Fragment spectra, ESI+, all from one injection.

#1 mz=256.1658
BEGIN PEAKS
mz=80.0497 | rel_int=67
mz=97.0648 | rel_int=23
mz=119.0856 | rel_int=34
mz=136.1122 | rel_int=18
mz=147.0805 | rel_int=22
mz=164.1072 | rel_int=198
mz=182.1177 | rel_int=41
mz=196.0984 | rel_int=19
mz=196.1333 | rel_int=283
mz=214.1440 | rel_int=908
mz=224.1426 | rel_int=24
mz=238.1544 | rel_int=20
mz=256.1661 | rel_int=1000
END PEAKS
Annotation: Likely formula C12H21N3O3 ([M+H]+, ion C12H22N3O3+). Observed at 3.9 min.
Peaks: 80.0497 C5H6N+; 164.1072 C10H14NO+ (loss of C2H8N2O2); 182.1177 C10H16NO2+ (loss of C2H6N2O); 196.1333 C11H18NO2+ (loss of CH4N2O); 214.1440 C11H20NO3+ (loss of CH2N2); 256.1661 C12H22N3O3+ precursor

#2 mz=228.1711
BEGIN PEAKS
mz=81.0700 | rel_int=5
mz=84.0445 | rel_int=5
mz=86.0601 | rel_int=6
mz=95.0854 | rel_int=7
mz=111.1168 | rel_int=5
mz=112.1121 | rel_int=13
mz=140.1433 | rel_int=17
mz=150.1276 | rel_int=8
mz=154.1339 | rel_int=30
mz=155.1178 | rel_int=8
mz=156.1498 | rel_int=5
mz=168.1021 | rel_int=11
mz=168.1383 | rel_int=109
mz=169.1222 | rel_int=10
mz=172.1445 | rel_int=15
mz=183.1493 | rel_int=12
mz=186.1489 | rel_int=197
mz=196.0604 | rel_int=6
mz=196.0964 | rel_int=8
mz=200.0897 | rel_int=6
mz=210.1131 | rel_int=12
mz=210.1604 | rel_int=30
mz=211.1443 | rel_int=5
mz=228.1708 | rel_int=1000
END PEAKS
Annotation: Likely formula C11H21N3O2 ([M+H]+, ion C11H22N3O2+). Observed at 3.9 min.
Peaks: 112.1121 C7H14N+; 140.1433 C9H18N+ (loss of C2H4N2O2); 154.1339 C8H16N3+ (loss of C3H6O2); 155.1178 C8H15N2O+ (loss of C3H7NO); 168.1021 C9H14NO2+ (loss of C2H8N2); 168.1383 C10H18NO+ (loss of CH4N2O); 169.1222 C10H17O2+ (loss of CH5N3); 172.1445 C8H18N3O+ (loss of C3H4O); 183.1493 C10H19N2O+ (loss of CH3NO); 186.1489 C10H20NO2+ (loss of CH2N2); 210.1604 C11H20N3O+ (loss of H2O); 228.1708 C11H22N3O2+ precursor

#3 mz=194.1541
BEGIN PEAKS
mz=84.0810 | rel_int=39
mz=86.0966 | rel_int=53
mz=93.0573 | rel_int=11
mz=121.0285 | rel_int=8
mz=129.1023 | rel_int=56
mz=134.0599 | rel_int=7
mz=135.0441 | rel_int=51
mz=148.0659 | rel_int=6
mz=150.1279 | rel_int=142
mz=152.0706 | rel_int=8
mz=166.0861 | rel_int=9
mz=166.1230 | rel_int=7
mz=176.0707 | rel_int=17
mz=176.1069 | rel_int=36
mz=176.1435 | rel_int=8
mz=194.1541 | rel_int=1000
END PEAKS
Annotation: Composition C12H20NO+; not identified further. Observed at 4.0 min.
Peaks: 84.0810 C5H10N+; 86.0966 C5H12N+; 150.1279 C10H16N+ (loss of C2H4O); 166.1230 C10H16NO+ (loss of C2H4); 176.1435 C12H18N+ (loss of H2O); 194.1541 C12H20NO+ precursor
Structure candidates for C12H19NO [M+H]+, most likely first: 14% 1-(4-methyl-4-azatricyclo[5.2.1.02,6]decan-3-yl)ethanone, CC(=O)C1C2C3CCC(C3)C2CN1C; 4% 1-(3-methyl-3-azatricyclo[5.2.1.02,6]decan-4-yl)ethanone, CC(=O)C1CC2C3CCC(C3)C2N1C; 82% none of these

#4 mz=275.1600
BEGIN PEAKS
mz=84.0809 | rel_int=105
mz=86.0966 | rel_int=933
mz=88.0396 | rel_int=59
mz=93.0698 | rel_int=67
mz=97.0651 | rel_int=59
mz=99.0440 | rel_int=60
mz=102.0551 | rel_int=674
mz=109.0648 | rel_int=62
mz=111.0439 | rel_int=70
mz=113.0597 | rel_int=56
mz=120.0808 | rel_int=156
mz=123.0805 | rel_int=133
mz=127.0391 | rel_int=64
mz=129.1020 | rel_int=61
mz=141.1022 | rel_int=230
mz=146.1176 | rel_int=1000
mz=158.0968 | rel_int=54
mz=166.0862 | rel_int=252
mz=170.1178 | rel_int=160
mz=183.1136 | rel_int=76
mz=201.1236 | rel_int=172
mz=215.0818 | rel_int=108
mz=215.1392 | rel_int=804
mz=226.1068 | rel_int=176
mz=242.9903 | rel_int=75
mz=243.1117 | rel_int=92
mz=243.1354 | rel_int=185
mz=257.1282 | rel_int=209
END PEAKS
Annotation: Likely formula C12H22N2O5 ([M+H]+, ion C12H23N2O5+). Class: Carboxylic acids and derivatives. Observed at 4.0 min.
Peaks: 84.0809 C5H10N+; 86.0966 C5H12N+; 88.0396 C3H6NO2+; 93.0698 C7H9+; 97.0651 C6H9O+; 99.0440 C5H7O2+; 102.0551 C4H8NO2+; 109.0648 C7H9O+; 111.0439 C6H7O2+; 113.0597 C6H9O2+; 120.0808 C8H10N+; 123.0805 C8H11O+; 127.0391 C6H7O3+; 129.1020 C6H13N2O+; 141.1022 C7H13N2O+; 146.1176 C7H16NO2+; 158.0968 C11H12N+; 166.0862 C9H12NO2+; 170.1178 C9H16NO2+; 183.1136 C9H15N2O2+ (loss of C3H8O3); 201.1236 C9H17N2O3+ (loss of C3H6O2); 215.1392 C10H19N2O3+ (loss of C2H4O2); 226.1068 C11H16NO4+ (loss of CH7NO)

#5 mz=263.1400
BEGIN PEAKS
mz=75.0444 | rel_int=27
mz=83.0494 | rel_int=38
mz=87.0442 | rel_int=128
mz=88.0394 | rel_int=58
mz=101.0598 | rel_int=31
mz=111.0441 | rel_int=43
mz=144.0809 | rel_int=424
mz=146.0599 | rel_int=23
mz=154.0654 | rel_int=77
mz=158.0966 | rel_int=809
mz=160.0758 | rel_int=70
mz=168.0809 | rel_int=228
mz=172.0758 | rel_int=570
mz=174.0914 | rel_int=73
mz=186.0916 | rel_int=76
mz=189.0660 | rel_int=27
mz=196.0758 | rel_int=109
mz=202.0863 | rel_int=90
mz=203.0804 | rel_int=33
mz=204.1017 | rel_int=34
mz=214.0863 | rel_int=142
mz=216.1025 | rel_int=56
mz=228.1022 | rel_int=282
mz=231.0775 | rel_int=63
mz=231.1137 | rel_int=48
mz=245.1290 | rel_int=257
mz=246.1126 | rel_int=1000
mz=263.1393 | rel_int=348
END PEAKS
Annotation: Composition C14H19N2O3+; not identified further. Observed at 4.0 min.
Peaks: 87.0442 C4H7O2+; 88.0394 C3H6NO2+; 111.0441 C6H7O2+; 144.0809 C10H10N+; 154.0654 C11H8N+; 158.0966 C11H12N+; 160.0758 C10H10NO+; 168.0809 C12H10N+ (loss of C2H9NO3); 172.0758 C11H10NO+ (loss of C3H9NO2); 174.0914 C11H12NO+ (loss of C3H7NO2); 186.0916 C12H12NO+ (loss of C2H7NO2); 196.0758 C13H10NO+ (loss of CH9NO2); 202.0863 C12H12NO2+ (loss of C2H7NO); 214.0863 C13H12NO2+ (loss of CH7NO); 216.1025 C13H14NO2+ (loss of CH5NO); 228.1022 C14H14NO2+ (loss of H2O + NH3); 231.1137 C13H15N2O2+ (loss of CH4O); 245.1290 C14H17N2O2+ (loss of H2O); 246.1126 C14H16NO3+ (loss of NH3); 263.1393 C14H19N2O3+ precursor

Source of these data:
Source given for the study: environmental samples
Acquired on: Q Exactive
Study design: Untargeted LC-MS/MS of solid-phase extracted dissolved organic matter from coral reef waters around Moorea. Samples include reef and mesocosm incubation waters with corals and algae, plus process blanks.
Preparation in this study: Water samples extracted by solid-phase extraction (PPL), analyzed by LC-MS/MS on a Q Exactive, positive-mode data-dependent acquisition.
Setting: coral reef, Moorea
Material: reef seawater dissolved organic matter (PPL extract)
Extract: solid-phase extraction (PPL)
Dataset: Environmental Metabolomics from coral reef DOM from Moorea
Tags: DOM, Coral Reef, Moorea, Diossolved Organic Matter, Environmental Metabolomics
